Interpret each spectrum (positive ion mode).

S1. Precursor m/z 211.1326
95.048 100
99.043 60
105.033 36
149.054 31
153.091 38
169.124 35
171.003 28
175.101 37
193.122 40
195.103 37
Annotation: Tentative composition C12H19O3+. RT = 2.4 min.
Peak formulas, by exact mass: 195.103 C11H15O3+ (loss of CH4) | 193.122 C12H17O2+ (loss of H2O) | 169.124 C10H17O2+ (loss of C2H2O) | 153.091 C9H13O2+ (loss of C3H6O) | 105.033 C7H5O+ | 99.043 C5H7O2+ | 95.048 C6H7O+

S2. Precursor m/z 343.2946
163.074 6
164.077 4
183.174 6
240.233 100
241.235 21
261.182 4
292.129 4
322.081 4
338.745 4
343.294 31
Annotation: Composition C19H39N2O3+; not identified further. RT = 4.8 min.
Peak formulas, by exact mass: 343.294 C19H39N2O3+ (precursor) | 240.233 C15H30NO+ | 183.174 C12H23O+ | 163.074 C10H11O2+

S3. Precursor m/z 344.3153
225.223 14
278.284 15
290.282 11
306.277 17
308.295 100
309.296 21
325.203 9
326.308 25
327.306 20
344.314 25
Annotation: Composition C20H42NO3+; not identified further. RT = 5.5 min.
Peak formulas, by exact mass: 344.314 C20H42NO3+ (precursor) | 326.308 C20H40NO2+ (loss of H2O) | 308.295 C20H38NO+ (loss of 2 H2O) | 290.282 C20H36N+ (loss of 3 H2O) | 278.284 C19H36N+ (loss of CH6O3) | 225.223 C15H29O+

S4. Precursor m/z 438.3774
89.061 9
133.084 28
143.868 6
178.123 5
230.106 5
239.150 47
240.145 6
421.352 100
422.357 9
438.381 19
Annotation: Ion C23H52NO6+, likely [M+NH4]+ of C23H48O6; structure open. RT = 7.0 min.
Peak formulas, by exact mass: 438.381 C23H52NO6+ (precursor) | 421.352 C23H49O6+ (loss of NH3) | 240.145 C9H22NO6+ | 239.150 C10H23O6+ | 178.123 C11H16NO+
Chance of each structure for C23H48O6 [M+NH4]+: 37% 2-[2-[2-[2-(2-tridecoxyethoxy)ethoxy]ethoxy]ethoxy]ethanol, CCCCCCCCCCCCCOCCOCCOCCOCCOCCO | 3% CCCCCCCCCCC(C)COCCOCCOCCOCCOCCO (in silico) | 60% other

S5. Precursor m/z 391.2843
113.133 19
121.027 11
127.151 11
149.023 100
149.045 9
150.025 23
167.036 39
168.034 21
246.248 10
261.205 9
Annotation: Ion C24H39O4+, likely [M+H]+ of C24H38O4; structure open. Class: Benzene and substituted derivatives. RT = 8.6 min.
Peak formulas, by exact mass: 261.205 C14H29O4+ | 149.023 C8H5O3+ | 113.133 C8H17+
Chance of each structure for C24H38O4 [M+H]+: 4% 2-hexadecoxycarbonylbenzoic acid, CCCCCCCCCCCCCCCCOC(=O)c1ccccc1C(=O)O | 3% Dioctyl Phthalate, CCCCCCCCOC(=O)c1ccccc1C(=O)OCCCCCCCC | 3% CCCCCCC(C)OC(=O)c1ccccc1C(=O)OC(C)CCCCCC | 90% other

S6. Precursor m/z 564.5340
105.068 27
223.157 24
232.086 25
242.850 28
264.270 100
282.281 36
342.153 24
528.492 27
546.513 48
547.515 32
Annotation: Lipid: Cer 18:1;O2/18:1 (C36H69NO3, [M+H]+). RT = 8.8 min.
Peak formulas, by exact mass: 282.281 C18H36NO+ | 264.270 C18H34N+

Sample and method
Organism: Homo sapiens
Acquired on: maXis
Method: C18 positive ESI, maXis Q-TOF
Treatment: personal products resumed
Material: skin swab, Foot
Time: week 8
Clinical group: healthy
Data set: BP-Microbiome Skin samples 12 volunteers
